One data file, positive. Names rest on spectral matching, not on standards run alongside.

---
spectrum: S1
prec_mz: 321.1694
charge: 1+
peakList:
  247.1326: 100  # C15H19O3+ loss of C3H6O2
  275.1997: 46
  303.1597: 18  # C18H23O4+ loss of H2O
  177.0545: 16  # C10H9O3+
  147.1167: 9  # C11H15+
  257.1899: 8
  321.1668: 7  # precursor
  133.1009: 7  # C10H13+
  121.1009: 6  # C9H13+
  239.1787: 6
  119.0854: 6  # C9H11+
  107.0852: 5  # C8H11+
  93.0702: 5  # C7H9+
  149.0956: 5  # C10H13O+
ID: Composition C18H25O5+; not identified further. Elutes at 12.1 min.

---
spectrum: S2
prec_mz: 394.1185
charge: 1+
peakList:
  249.0656: 100  # C15H9N2O2+
  394.1183: 69  # precursor
  144.0443: 23  # C9H6NO+
  376.1073: 8  # C24H14N3O2+ loss of H2O
  120.0444: 6  # C7H6NO+
  223.0862: 3
ID: Ion C24H16N3O3+, likely [M+H]+ of C24H15N3O3; structure open. Elutes at 12.1 min.

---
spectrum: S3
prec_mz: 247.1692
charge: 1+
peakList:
  191.1064: 100  # C12H15O2+ loss of C4H8
  247.1689: 64  # precursor
  131.0854: 34  # C10H11+
  187.1478: 17  # C14H19+ loss of C2H4O2
  159.0802: 16  # C11H11O+ loss of C5H12O
  215.1427: 10  # C15H19O+ loss of CH4O
  163.0756: 9  # C10H11O2+ loss of C6H12
  105.0700: 7  # C8H9+
  145.1008: 6  # C11H13+
  149.0593: 5  # C9H9O2+ loss of C7H14
  69.0705: 5  # C5H9+
  119.0852: 4
  93.0700: 4
  177.0919: 4
ID: Composition C16H23O2+; not identified further. Elutes at 12.2 min.

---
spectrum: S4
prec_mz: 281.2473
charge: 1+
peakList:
  281.2468: 100  # precursor
  97.1015: 88  # C7H13+
  83.0859: 80  # C6H11+
  263.2365: 73  # C18H31O+ loss of H2O
  245.2261: 56  # C18H29+ loss of 2 H2O
  69.0704: 56  # C5H9+
  95.0858: 52  # C7H11+
  111.1169: 48  # C8H15+
  121.1013: 48  # C9H13+
  81.0703: 42  # C6H9+
  109.1014: 36  # C8H13+
  85.0651: 33
  149.1322: 30  # C11H17+
  135.1168: 28  # C10H15+
ID: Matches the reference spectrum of FA 18:2: C18H32O2, ion [M+H]+. Elutes at 12.2 min.

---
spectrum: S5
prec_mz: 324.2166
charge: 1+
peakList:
  289.1796: 100  # C18H25O3+ loss of H2O + NH3
  271.1685: 24  # C18H23O2+ loss of 2 H2O + NH3
  159.0802: 19  # C11H11O+
  307.1906: 17  # C18H27O4+ loss of NH3
  306.1775: 11
  233.1527: 9  # C15H21O2+ loss of C3H9NO2
  215.1427: 9  # C15H19O+
  289.1492: 7
  125.0960: 7  # C8H13O+
  189.1104: 6
  82.9529: 6
  147.0792: 5
  253.1603: 5
ID: Composition C18H30NO4+; not identified further. Elutes at 12.2 min.

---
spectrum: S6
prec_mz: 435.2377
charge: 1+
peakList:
  235.1690: 100  # C15H23O2+
  271.1903: 44  # C15H27O4+
  147.0438: 33  # C9H7O2+
  253.1791: 32  # C15H25O3+
  67.9834: 15
  165.0544: 13  # C9H9O3+
  217.1586: 8  # C15H21O+
  121.1011: 8  # C9H13+
  199.1477: 5  # C15H19+
  133.1016: 5  # C10H13+
  137.0960: 5  # C9H13O+
  435.2321: 5
  96.9951: 4
  276.1115: 4
ID: Composition C24H35O7+; not identified further. Elutes at 12.4 min.

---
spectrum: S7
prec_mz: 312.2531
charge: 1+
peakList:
  294.2426: 100  # C18H32NO2+ loss of H2O
  277.2159: 82  # C18H29O2+ loss of H2O + NH3
  295.2263: 48  # C18H31O3+ loss of NH3
  179.1429: 41  # C12H19O+
  294.2133: 34
  127.1118: 17  # C8H15O+
  57.0706: 9  # C4H9+
  276.2035: 8
  249.2204: 6  # C17H29O+ loss of CH5NO2
  133.1010: 6  # C10H13+
  151.1115: 6  # C10H15O+
  83.0859: 5  # C6H11+
  168.1380: 4  # C10H18NO+
  147.1166: 4
ID: Composition C18H34NO3+; not identified further. Elutes at 12.4 min.

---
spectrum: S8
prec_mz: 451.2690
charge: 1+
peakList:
  163.0387: 100  # C9H7O3+
  253.2159: 56  # C16H29O2+
  181.0494: 27  # C9H9O4+
  235.2053: 25  # C16H27O+
  271.2266: 22  # C16H31O3+
  217.1946: 21  # C16H25+
  97.1016: 20  # C7H13+
  111.1169: 12  # C8H15+
  83.0859: 10  # C6H11+
  135.1168: 9  # C10H15+
  95.0858: 8  # C7H11+
  69.0703: 7  # C5H9+
  121.1014: 7  # C9H13+
  161.1325: 5  # C12H17+
ID: Ion C25H39O7+, likely [M+H]+ of C25H38O7; structure open. Elutes at 12.5 min.
Chance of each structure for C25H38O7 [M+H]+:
  O=C(O)CCCCCCCCC(CCCCCCO)OC(=O)C=Cc1ccc(O)c(O)c1 (in silico), p=0.11
  none of these, p=0.89

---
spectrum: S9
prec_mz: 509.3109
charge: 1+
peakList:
  327.2523: 100  # C19H35O4+
  147.0439: 52  # C9H7O2+
  491.3005: 18  # C28H43O7+ loss of H2O
  473.2885: 16  # C28H41O6+ loss of 2 H2O
  235.2048: 11  # C16H27O+
  97.1014: 11  # C7H13+
  165.0544: 10  # C9H9O3+
  217.1947: 8  # C16H25+
  135.1169: 8  # C10H15+
  69.0703: 7  # C5H9+
  253.2157: 7  # C16H29O2+
  83.0859: 6  # C6H11+
  81.0703: 6  # C6H9+
  121.1010: 6  # C9H13+
ID: Composition C28H45O8+; not identified further. Elutes at 12.5 min.

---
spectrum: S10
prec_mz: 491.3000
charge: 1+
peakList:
  147.0439: 100  # C9H7O2+
  327.2526: 28  # C19H35O4+
  491.2997: 26  # precursor
  165.0544: 22  # C9H9O3+
  473.2896: 10  # C28H41O6+ loss of H2O
  309.2422: 7  # C19H33O3+
  69.0704: 5  # C5H9+
  83.0859: 5  # C6H11+
  95.0859: 5  # C7H11+
  97.1013: 4  # C7H13+
  135.1168: 4  # C10H15+
  235.2055: 4
  253.2154: 3
  217.1945: 3
ID: Composition C28H43O7+; not identified further. Elutes at 12.5 min.

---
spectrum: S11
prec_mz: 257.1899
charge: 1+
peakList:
  257.1896: 100  # precursor
  121.1013: 42  # C9H13+
  199.1477: 25  # C15H19+ loss of C3H6O
  135.0802: 22  # C9H11O+
  239.1790: 11  # C18H23+ loss of H2O
  107.0855: 7  # C8H11+
  173.1319: 6  # C13H17+ loss of C5H8O
  213.1641: 6  # C16H21+ loss of C2H4O
  109.1013: 6  # C8H13+
  119.0859: 6  # C9H11+
  157.1009: 6  # C12H13+
  137.0958: 5  # C9H13O+
  133.1012: 4  # C10H13+
  159.1165: 4  # C12H15+ loss of C6H10O
ID: Composition C18H25O+; not identified further. Elutes at 12.8 min.

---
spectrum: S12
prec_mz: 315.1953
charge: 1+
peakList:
  315.1949: 100  # precursor
  121.1012: 18  # C9H13+
  167.1065: 11  # C10H15O2+
  149.0961: 11  # C10H13O+
  139.1118: 8  # C9H15O+
  107.0858: 6  # C8H11+
  95.0858: 4  # C7H11+
  81.0704: 3  # C6H9+
  123.1168: 3  # C9H15+
  121.0647: 2  # C8H9O+
  287.2006: 2  # C19H27O2+ loss of CO
  93.0701: 2  # C7H9+
  111.1171: 2  # C8H15+
  279.2297: 1
ID: Composition C20H27O3+; not identified further. Elutes at 13.0 min.

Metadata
Sample origin: Solanum
Acquired on: Q Exactive Plus
Preparation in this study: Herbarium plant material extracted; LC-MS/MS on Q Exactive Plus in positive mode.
Run details: method: positive mode, Q Exactive Plus; material: herbarium plant specimen
Study: RFA Herbarium Solanum samples 2018
Repository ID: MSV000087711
